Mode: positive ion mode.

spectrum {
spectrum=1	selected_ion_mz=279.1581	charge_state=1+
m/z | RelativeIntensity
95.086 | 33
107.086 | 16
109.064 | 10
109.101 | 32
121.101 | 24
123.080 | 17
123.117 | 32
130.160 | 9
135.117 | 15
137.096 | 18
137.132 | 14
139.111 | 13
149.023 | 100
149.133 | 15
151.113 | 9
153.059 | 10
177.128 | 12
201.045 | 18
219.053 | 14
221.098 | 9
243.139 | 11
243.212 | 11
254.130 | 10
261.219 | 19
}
Ion C16H23O4+, likely [M+H]+ of C16H22O4; structure open. Class: Benzene and substituted derivatives. (p = 0.96). Retention 77.9 min.
Peak assignments: m/z 95.086 C7H11+; m/z 107.086 C8H11+; m/z 109.064 C7H9O+; m/z 109.101 C8H13+; m/z 121.101 C9H13+; m/z 123.080 C8H11O+; m/z 123.117 C9H15+; m/z 135.117 C10H15+; m/z 137.096 C9H13O+; m/z 137.132 C10H17+; m/z 139.111 C9H15O+; m/z 149.023 C8H5O3+; m/z 149.133 C11H17+
Candidates for C16H22O4 [M+H]+, with the chance of each: 0.30 Dibutyl phthalate, CCCCOC(=O)c1ccccc1C(=O)OCCCC; 0.05 Diisobutyl phthalate, CC(C)COC(=O)c1ccccc1C(=O)OCC(C)C; 0.65 none of these

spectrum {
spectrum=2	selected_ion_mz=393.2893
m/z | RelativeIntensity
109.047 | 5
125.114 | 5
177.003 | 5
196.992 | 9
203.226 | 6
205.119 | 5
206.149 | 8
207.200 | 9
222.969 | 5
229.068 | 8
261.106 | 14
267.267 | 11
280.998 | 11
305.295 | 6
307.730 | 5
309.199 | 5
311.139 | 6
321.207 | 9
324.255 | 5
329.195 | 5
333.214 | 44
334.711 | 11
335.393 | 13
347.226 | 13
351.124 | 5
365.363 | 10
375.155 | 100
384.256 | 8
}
No confident match or formula. Retention 87.9 min.

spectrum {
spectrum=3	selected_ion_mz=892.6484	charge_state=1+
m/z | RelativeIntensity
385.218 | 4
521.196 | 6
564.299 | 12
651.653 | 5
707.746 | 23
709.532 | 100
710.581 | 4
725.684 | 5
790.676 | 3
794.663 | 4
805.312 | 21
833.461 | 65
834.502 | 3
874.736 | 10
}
No confident match or formula. Retention 52.9 min.

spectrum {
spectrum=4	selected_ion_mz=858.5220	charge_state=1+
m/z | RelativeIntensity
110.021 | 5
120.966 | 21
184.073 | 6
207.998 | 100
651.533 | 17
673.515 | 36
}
Ion C46H78NNaO10P+, likely [M+Na]+ of C46H78NO10P; structure open. Class: Glycerophospholipids. (p = 0.98). Retention 50.0 min.
Peak assignments: m/z 110.021 C3H5NNaO2+; m/z 207.998 C3H8NNaO6P+

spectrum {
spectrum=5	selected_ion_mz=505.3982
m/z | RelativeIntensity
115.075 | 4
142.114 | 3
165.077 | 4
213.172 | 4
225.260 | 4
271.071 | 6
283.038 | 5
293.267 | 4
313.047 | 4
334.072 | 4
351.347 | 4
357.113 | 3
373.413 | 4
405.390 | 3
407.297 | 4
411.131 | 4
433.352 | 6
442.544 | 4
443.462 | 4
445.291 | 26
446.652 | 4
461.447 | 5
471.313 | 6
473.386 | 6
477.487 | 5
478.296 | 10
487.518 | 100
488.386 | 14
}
No annotation. Retention 73.3 min.

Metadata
Organism or sample type: Mus musculus
Instrument: LTQ Orbitrap Velos
Sample: material: brain cortex; treatment: wild-type West Nile virus; strain: C57BL/6J; extract: MPLEx chloroform/methanol, lipid phase; time: 4 days; method: LC-MS/MS lipidomics, positive mode, C18 150 mm
Title: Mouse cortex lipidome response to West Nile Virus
